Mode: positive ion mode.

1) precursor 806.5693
(184.075,1.000)
(111.115,0.141) [C8H15+]
(185.083,0.138)
(404.209,0.132)
(241.157,0.130)
(787.619,0.130)
(804.573,0.127)
(555.205,0.121)
(286.829,0.118)
(348.960,0.118)
(86.093,0.116)
(274.966,0.116)
(244.105,0.114)
(251.068,0.112)
Fragments are those of a phosphatidylcholine. Mass fits PC 38:6, C46H80NO8P, as [M+H]+. Sum composition; the individual chains are not resolved. RT = 7.5 min

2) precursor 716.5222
(577.517,1.000) [C37H69O4+]
(575.504,0.942) [C37H67O4+]
(184.074,0.435)
(576.502,0.324)
(306.273,0.214)
(109.100,0.194) [C8H13+]
(45.037,0.177)
(149.141,0.165)
(185.080,0.165)
(533.376,0.161)
(313.273,0.146) [C19H37O3+]
(578.527,0.146)
(137.140,0.144)
(577.672,0.144)
Ion formula C39H75NO8P+; adduct and structure open. RT = 8.1 min

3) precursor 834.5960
(184.074,1.000)
(283.018,0.137)
(834.598,0.133) [precursor]
(650.518,0.128)
(832.561,0.102)
(98.101,0.096)
(267.014,0.093)
(649.517,0.091)
(154.154,0.088)
(133.082,0.087)
(283.995,0.086) [C10H7NO7P+]
(125.000,0.083) [C2H6O4P+]
(831.554,0.083)
(647.614,0.082) [C46H79O+]
[M+H]+ of PC 40:6, C48H84NO8P (rule-based lipid annotation). Sum composition; the individual chains are not resolved. RT = 9.9 min

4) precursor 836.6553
(184.074,1.000)
(836.658,0.604) [precursor]
(834.602,0.356)
(782.578,0.283)
(185.076,0.155)
(365.193,0.155)
(87.044,0.150) [C4H7O2+]
(233.172,0.146) [C12H25O4+]
(313.718,0.146)
(161.129,0.144)
(343.294,0.144)
(544.921,0.144)
(783.578,0.139)
(282.285,0.137)
Level 4: C49H91NO7P+. RT = 10.1 min

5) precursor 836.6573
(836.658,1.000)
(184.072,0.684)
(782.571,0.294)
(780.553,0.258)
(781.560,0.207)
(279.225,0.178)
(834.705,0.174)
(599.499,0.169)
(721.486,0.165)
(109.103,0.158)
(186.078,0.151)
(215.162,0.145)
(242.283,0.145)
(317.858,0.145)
No annotation. RT = 10.2 min

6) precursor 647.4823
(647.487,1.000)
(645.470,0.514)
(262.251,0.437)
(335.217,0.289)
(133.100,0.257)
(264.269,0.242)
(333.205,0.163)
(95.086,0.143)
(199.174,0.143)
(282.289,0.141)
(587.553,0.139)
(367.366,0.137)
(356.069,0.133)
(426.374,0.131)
No annotation. RT = 10.6 min

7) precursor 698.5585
(184.074,1.000)
(87.044,0.334) [C4H7O2+]
(117.091,0.332) [C6H13O2+]
(264.267,0.313) [C18H34N+]
(115.077,0.269)
(157.122,0.232) [C9H17O2+]
(175.133,0.232) [C9H19O3+]
(625.380,0.218)
(265.269,0.211)
(518.492,0.204) [C34H64NO2+]
(203.132,0.195)
(119.087,0.162)
(559.527,0.162) [C34H71O5+]
(630.579,0.160)
hexosylceramide; HexCer 18:1;O2/16:1; C40H75NO8; [M+H]+. RT = 10.7 min

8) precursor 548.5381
(264.269,1.000) [C18H34N+]
(282.316,0.571) [C19H40N+]
(265.275,0.419)
(280.029,0.400)
(305.137,0.371)
(140.108,0.351) [C8H14NO+]
(398.343,0.342)
(339.232,0.327)
(247.242,0.298) [C18H31+]
(390.369,0.288) [C26H48NO+]
(215.147,0.278)
(545.361,0.278)
(343.225,0.268)
(374.179,0.263)
ceramide; Cer 18:1;O2/18:0; C36H71NO3; [M+H-H2O]+. RT = 11.0 min

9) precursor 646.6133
(264.267,1.000) [C18H34N+]
(588.538,0.246) [C38H70NO3+ (loss of C4H10)]
(265.280,0.225)
(628.605,0.215) [C42H78NO2+ (loss of H2O)]
(643.473,0.173)
(264.315,0.148)
(377.223,0.144)
(213.123,0.142)
(280.266,0.137)
(225.071,0.135)
(388.362,0.135)
(285.182,0.131)
(615.504,0.129)
(121.099,0.127)
ceramide; Cer 18:1;O2/24:2; C42H79NO3; [M+H]+. RT = 11.1 min

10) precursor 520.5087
(264.268,1.000) [C18H34N+]
(282.281,0.232) [C18H36NO+]
(253.272,0.185)
(265.270,0.158)
(135.120,0.137)
(418.802,0.130)
(193.102,0.126)
(256.261,0.120) [C16H34NO+]
(399.277,0.116)
(403.075,0.116)
(271.316,0.112)
(179.141,0.109) [C12H19O+]
(184.893,0.109)
(252.269,0.107) [C17H34N+]
[M+H-H2O]+ of Cer 18:1;O2/16:0, C34H67NO3 (rule-based lipid annotation). Double-bond positions are not determined. RT = 12.5 min

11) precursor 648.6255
(264.268,1.000) [C18H34N+]
(282.281,0.311) [C18H36NO+]
(283.283,0.246)
(630.608,0.169)
(560.496,0.167)
(265.274,0.138)
(113.077,0.095)
(492.550,0.093) [C34H70N+]
(114.066,0.090)
(233.180,0.089)
(298.273,0.089) [C18H36NO2+]
(276.055,0.086)
(634.553,0.086)
(242.279,0.084)
Head-group and chain ions give ceramide: Cer 18:1;O2/24:1, C42H81NO3, [M+H]+. RT = 12.6 min

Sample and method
Study organism: Homo sapiens
Mass spectrometer: maXis
Preparation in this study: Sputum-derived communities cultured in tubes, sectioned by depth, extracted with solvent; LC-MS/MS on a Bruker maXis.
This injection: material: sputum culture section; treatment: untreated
Title: 3D WinCF Tubes
Tags: cystic fibrosis
